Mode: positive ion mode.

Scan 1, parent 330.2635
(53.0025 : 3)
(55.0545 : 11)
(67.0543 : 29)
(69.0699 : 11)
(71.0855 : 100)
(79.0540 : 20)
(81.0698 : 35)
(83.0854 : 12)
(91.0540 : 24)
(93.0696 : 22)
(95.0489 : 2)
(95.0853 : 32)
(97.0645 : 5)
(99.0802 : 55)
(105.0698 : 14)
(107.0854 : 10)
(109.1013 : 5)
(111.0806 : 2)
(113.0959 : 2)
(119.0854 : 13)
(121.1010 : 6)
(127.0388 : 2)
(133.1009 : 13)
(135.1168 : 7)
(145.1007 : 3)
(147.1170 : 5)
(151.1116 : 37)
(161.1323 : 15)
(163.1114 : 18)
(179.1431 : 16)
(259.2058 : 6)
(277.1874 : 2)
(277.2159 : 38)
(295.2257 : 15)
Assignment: The ion is C18H36NO4+. Estimated probability 0.99. Collision energy 27.5.

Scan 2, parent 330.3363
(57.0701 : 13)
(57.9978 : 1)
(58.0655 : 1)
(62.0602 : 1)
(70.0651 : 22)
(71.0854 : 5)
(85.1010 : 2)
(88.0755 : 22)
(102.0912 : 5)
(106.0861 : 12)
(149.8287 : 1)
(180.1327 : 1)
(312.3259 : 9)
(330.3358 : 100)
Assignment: The ion is C20H44NO2+. Estimated probability 1.00. Collision energy 27.5.

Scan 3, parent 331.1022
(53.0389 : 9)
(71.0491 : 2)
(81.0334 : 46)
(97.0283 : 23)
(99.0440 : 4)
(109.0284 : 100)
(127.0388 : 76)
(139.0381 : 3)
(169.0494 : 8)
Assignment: The ion is C14H19O9+. Likely class: Carboxylic acids and derivatives. Estimated probability 1.00. Collision energy 27.5.
Chance of each structure for C14H20O10 [M+H-H2O]+: CC(=O)OCC1OC(O)C(OC(C)=O)C(OC(C)=O)C1OC(C)=O: 18% | something else: 82%

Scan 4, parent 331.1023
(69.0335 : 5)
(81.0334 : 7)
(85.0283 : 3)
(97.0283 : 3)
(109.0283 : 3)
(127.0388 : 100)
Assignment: Level 3: related to the [M+H]+ ion of 2-methyl-3-[(2S,3R,4S,5S,6R)-3,4,5-trihydroxy-6-(hydroxymethyl)oxan-2-yl]oxypyran-4-one, Cc1occc(=O)c1OC1OC(CO)C(O)C(O)C1O, with +C2H2O (+42.0106 Da). So [M+H]+ of C14H18O9. Collision energy 27.5.

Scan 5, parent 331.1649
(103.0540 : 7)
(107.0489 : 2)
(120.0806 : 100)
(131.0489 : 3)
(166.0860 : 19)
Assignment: The ion is C18H23N2O4+. Likely class: Carboxylic acids and derivatives. Estimated probability 1.00. Collision energy 27.5.
Chance of each structure for C9H11NO2 [2M+H]+: Phenylalanine, NC(Cc1ccccc1)C(=O)O: 30% | something else: 70%

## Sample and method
Organism listed for the study: Glycine max
Mass spectrometer: Q Exactive
Study: Reference metabolome of Glycine max, several tissues, redundant spectra removed
